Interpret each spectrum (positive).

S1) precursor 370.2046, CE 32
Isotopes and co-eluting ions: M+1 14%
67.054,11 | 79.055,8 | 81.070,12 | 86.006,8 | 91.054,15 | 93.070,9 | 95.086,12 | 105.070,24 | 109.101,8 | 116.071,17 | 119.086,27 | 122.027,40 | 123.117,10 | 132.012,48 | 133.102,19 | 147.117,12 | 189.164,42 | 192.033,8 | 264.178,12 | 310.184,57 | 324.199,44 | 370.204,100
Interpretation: C19H32NO4S+; most likely C19H31NO4S as [M+H]+. No structure assigned. It comes off at 13.4 min.
Peaks:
67.054 C5H7+
79.055 C6H7+
81.070 C6H9+
86.006 C3H4NS+
91.054 C7H7+
93.070 C7H9+
95.086 C7H11+
105.070 C8H9+
109.101 C8H13+
116.071 C5H10NO2+
119.086 C9H11+
122.027 C3H8NO2S+
123.117 C9H15+
132.012 C4H6NO2S+
133.102 C10H13+
147.117 C11H15+
189.164 C14H21+
192.033 C6H10NO4S+
264.178 C16H26NS+
310.184 C17H28NO2S+ (loss of C2H4O2)
324.199 C18H30NO2S+ (loss of CH2O2)
370.204 precursor

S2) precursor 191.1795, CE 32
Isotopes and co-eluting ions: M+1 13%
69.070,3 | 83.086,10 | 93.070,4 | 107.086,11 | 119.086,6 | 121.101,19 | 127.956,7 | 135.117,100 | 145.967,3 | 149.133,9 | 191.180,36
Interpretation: Ion formula C14H23+; adduct and structure open. It comes off at 13.4 min.
Peaks:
83.086 C6H11+
107.086 C8H11+ (loss of C6H12)
119.086 C9H11+ (loss of C5H12)
121.101 C9H13+ (loss of C5H10)
135.117 C10H15+ (loss of C4H8)
149.133 C11H17+ (loss of C3H6)
191.180 precursor

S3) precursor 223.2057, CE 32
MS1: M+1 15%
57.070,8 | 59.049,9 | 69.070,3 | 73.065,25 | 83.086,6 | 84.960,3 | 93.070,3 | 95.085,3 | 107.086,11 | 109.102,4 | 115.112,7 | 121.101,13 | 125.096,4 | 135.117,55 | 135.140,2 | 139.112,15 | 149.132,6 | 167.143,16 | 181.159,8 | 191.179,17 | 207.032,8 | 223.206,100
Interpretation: Ion formula C15H27O+; adduct and structure open. It comes off at 13.4 min.
Peaks:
57.070 C4H9+
59.049 C3H7O+
69.070 C5H9+
73.065 C4H9O+
83.086 C6H11+
93.070 C7H9+
95.085 C7H11+
107.086 C8H11+
109.102 C8H13+
115.112 C7H15O+
121.101 C9H13+
125.096 C8H13O+ (loss of C7H14)
135.117 C10H15+ (loss of C5H12O)
139.112 C9H15O+ (loss of C6H12)
149.132 C11H17+ (loss of C4H10O)
167.143 C11H19O+ (loss of C4H8)
181.159 C12H21O+ (loss of C3H6)
191.179 C14H23+ (loss of CH4O)
223.206 precursor

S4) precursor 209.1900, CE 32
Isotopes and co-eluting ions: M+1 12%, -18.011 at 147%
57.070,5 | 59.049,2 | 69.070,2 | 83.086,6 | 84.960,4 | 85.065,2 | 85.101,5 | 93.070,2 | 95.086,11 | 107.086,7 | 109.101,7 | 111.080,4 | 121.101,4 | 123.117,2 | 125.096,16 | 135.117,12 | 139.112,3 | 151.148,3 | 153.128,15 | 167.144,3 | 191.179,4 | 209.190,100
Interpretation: Ion formula C14H25O+; adduct and structure open. It comes off at 13.4 min.
Peaks:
57.070 C4H9+
59.049 C3H7O+
69.070 C5H9+
83.086 C6H11+
85.065 C5H9O+
85.101 C6H13+
93.070 C7H9+
95.086 C7H11+
107.086 C8H11+
109.101 C8H13+
111.080 C7H11O+ (loss of C7H14)
121.101 C9H13+ (loss of C5H12O)
123.117 C9H15+ (loss of C5H10O)
125.096 C8H13O+ (loss of C6H12)
135.117 C10H15+ (loss of C4H10O)
139.112 C9H15O+ (loss of C5H10)
151.148 C11H19+ (loss of C3H6O)
153.128 C10H17O+ (loss of C4H8)
167.144 C11H19O+ (loss of C3H6)
191.179 C14H23+ (loss of H2O)
209.190 precursor

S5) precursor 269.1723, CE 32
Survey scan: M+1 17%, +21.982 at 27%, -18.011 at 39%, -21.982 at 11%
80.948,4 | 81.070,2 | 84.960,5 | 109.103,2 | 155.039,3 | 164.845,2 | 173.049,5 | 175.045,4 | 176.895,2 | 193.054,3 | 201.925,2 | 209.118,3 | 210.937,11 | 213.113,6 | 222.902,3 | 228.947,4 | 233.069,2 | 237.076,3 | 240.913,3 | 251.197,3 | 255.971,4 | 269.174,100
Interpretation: No annotation. It comes off at 13.4 min.

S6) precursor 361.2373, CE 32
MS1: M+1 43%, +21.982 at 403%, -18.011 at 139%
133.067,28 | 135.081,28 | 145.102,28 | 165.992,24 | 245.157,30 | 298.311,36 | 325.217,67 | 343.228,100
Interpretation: Ion formula C22H33O4+; adduct and structure open. It comes off at 13.5 min.
Peaks:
135.081 C9H11O+
145.102 C11H13+
325.217 C22H29O2+ (loss of 2 H2O)
343.228 C22H31O3+ (loss of H2O)
Chance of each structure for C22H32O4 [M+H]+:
0.12 2-beta-hydroxymedroxyprogesterone, CC(=O)C1(O)CCC2C3CC(C)C4=CC(=O)C(O)CC4(C)C3CCC21C
0.88 other

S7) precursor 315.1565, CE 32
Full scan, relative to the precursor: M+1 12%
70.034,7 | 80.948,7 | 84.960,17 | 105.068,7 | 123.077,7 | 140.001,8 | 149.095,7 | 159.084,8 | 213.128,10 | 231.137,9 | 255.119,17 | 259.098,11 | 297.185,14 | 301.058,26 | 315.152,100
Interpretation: No annotation. It comes off at 13.5 min.

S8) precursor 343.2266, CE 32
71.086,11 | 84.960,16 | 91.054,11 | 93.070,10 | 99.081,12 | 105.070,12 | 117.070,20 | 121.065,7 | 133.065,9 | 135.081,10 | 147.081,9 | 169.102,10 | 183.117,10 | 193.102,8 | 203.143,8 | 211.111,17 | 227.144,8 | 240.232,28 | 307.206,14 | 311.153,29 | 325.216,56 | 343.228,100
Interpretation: Ion formula C22H31O3+; adduct and structure open. It comes off at 13.6 min.
Peaks:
71.086 C5H11+
91.054 C7H7+
93.070 C7H9+
99.081 C6H11O+
105.070 C8H9+
117.070 C9H9+
121.065 C8H9O+
133.065 C9H9O+
135.081 C9H11O+
147.081 C10H11O+
169.102 C13H13+
183.117 C14H15+
203.143 C14H19O+
211.111 C15H15O+
307.206 C22H27O+ (loss of 2 H2O)
325.216 C22H29O2+ (loss of H2O)
343.228 precursor

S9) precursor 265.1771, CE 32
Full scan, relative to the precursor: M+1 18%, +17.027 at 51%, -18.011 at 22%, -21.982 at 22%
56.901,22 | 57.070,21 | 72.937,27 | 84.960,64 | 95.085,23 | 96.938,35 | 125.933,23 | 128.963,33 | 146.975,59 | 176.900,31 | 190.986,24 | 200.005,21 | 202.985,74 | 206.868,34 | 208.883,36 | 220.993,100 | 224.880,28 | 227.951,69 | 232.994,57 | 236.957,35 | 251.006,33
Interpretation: No confident match or formula. It comes off at 13.6 min.

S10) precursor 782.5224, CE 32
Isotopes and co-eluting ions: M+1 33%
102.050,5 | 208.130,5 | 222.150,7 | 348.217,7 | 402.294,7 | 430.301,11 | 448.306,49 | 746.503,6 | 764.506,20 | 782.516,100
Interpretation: No annotation. It comes off at 13.7 min.

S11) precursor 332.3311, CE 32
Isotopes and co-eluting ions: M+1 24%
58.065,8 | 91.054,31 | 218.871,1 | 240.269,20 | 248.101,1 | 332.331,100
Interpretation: Ion formula C23H42N+; adduct and structure open. Class: Benzene and substituted derivatives. It comes off at 13.7 min.
Peaks:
58.065 C3H8N+
91.054 C7H7+
240.269 C16H34N+ (loss of C7H8)
332.331 precursor

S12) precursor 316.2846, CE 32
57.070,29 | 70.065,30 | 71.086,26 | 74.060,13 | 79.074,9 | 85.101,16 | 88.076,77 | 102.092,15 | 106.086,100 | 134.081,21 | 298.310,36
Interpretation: Ion formula C18H38NO3+; adduct and structure open. It comes off at 13.7 min.
Peaks:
57.070 C4H9+
70.065 C4H8N+
71.086 C5H11+
74.060 C3H8NO+
85.101 C6H13+
88.076 C4H10NO+
102.092 C5H12NO+
106.086 C4H12NO2+
134.081 C5H12NO3+
Chance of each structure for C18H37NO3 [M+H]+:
0.25 N,N-bis(2-hydroxyethyl)tetradecanamide, CCCCCCCCCCCCCC(=O)N(CCO)CCO
0.75 other

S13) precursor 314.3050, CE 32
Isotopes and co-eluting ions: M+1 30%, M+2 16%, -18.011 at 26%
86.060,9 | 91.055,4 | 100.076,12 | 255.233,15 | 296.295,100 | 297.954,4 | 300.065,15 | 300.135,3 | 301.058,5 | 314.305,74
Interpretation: Ion formula C19H40NO2+; adduct and structure open. It comes off at 13.7 min.
Peaks:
86.060 C4H8NO+
100.076 C5H10NO+
255.233 C16H31O2+ (loss of C3H9N)
296.295 C19H38NO+ (loss of H2O)
314.305 precursor

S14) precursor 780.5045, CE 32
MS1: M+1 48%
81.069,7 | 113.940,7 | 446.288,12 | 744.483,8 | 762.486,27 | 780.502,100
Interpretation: Not annotated. It comes off at 13.8 min.

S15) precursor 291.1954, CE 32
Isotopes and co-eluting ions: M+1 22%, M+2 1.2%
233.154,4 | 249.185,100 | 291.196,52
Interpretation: Ion formula C18H27O3+; adduct and structure open. It comes off at 13.8 min.
Peaks:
249.185 C16H25O2+ (loss of C2H2O)
291.196 precursor

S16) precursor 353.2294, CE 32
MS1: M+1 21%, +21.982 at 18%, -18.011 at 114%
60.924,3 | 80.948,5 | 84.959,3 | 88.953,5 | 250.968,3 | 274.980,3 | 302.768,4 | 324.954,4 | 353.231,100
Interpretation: Unknown. It comes off at 13.8 min.

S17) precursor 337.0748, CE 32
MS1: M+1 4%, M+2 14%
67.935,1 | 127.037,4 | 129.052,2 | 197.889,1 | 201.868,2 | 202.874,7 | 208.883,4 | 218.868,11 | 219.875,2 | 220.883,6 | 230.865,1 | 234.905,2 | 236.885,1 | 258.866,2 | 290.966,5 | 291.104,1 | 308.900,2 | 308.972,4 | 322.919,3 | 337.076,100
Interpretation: No confident match or formula. It comes off at 13.9 min.

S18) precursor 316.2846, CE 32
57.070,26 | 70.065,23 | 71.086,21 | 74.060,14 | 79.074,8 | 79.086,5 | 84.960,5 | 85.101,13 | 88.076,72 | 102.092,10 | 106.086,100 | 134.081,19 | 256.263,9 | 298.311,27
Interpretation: Ion formula C18H38NO3+; adduct and structure open. It comes off at 13.9 min.
Peaks:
57.070 C4H9+
70.065 C4H8N+
71.086 C5H11+
74.060 C3H8NO+
85.101 C6H13+
88.076 C4H10NO+
102.092 C5H12NO+
106.086 C4H12NO2+
134.081 C5H12NO3+
Chance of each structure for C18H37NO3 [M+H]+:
0.25 N,N-bis(2-hydroxyethyl)tetradecanamide, CCCCCCCCCCCCCC(=O)N(CCO)CCO
0.75 other

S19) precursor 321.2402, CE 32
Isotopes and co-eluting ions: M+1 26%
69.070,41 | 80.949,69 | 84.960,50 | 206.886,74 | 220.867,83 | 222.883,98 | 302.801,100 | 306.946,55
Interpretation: Not annotated. It comes off at 13.9 min.

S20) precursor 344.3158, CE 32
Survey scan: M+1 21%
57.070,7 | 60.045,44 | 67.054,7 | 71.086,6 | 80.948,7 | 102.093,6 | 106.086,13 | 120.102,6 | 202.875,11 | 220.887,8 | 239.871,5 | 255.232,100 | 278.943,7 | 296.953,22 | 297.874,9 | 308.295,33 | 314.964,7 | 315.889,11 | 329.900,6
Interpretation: C20H42NO3+; most likely C20H41NO3 as [M+H]+. No structure assigned. It comes off at 13.9 min.
Peaks:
57.070 C4H9+
60.045 C2H6NO+
67.054 C5H7+
71.086 C5H11+
106.086 C4H12NO2+
120.102 C5H14NO2+
255.232 C16H31O2+ (loss of C4H11NO)
308.295 C20H38NO+ (loss of 2 H2O)

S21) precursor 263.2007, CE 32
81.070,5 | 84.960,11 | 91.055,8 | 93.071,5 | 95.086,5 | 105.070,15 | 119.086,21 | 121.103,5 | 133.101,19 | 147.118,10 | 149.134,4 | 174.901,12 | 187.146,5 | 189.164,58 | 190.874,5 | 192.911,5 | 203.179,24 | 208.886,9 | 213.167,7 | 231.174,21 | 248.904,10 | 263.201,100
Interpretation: Ion formula C17H27O2+; adduct and structure open. It comes off at 13.9 min.
Peaks:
81.070 C6H9+
91.055 C7H7+
95.086 C7H11+
105.070 C8H9+
119.086 C9H11+
133.101 C10H13+
189.164 C14H21+ (loss of C3H6O2)
203.179 C15H23+ (loss of C2H4O2)
231.174 C16H23O+ (loss of CH4O)
263.201 precursor

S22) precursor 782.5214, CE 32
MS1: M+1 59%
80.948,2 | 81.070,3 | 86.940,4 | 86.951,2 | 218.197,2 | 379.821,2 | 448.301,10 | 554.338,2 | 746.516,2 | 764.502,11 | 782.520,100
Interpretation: Not annotated. It comes off at 14.0 min.

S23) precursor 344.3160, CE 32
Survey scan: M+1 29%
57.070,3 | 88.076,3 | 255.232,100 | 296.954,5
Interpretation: Ion formula C20H42NO3+; adduct and structure open. It comes off at 14.0 min.
Peaks:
255.232 C16H31O2+ (loss of C4H11NO)

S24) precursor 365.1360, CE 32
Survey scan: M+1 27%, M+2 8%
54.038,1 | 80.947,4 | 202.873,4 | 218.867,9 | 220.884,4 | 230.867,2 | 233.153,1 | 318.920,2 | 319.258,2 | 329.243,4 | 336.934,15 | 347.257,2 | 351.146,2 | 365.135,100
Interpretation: Unassigned. It comes off at 14.0 min.

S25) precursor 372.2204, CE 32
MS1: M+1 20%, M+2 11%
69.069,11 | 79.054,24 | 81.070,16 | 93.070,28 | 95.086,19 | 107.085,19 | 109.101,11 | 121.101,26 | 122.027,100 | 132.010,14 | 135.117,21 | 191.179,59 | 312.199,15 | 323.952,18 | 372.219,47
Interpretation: Ion formula probably C19H34NO4S+. It comes off at 14.0 min.
Peaks:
69.069 C5H9+
79.054 C6H7+
81.070 C6H9+
93.070 C7H9+
95.086 C7H11+
107.085 C8H11+
109.101 C8H13+
121.101 C9H13+
122.027 C3H8NO2S+
135.117 C10H15+
191.179 C14H23+
312.199 C17H30NO2S+ (loss of C2H4O2)
372.219 precursor

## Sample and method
Species: Homo sapiens
MS platform: Thermo Q Exactive HF-X Orbitrap
Preparation in this study: Seminal plasma (50 µL) extracted with methanol containing tryptophan-d5, dried, reconstituted in water-methanol; reversed-phase UPLC HSS T3 C18, Q Exactive HF-X Orbitrap.
Birth outcome: Not-live birth
Material: seminal plasma
Clinical group: low semen quality
Run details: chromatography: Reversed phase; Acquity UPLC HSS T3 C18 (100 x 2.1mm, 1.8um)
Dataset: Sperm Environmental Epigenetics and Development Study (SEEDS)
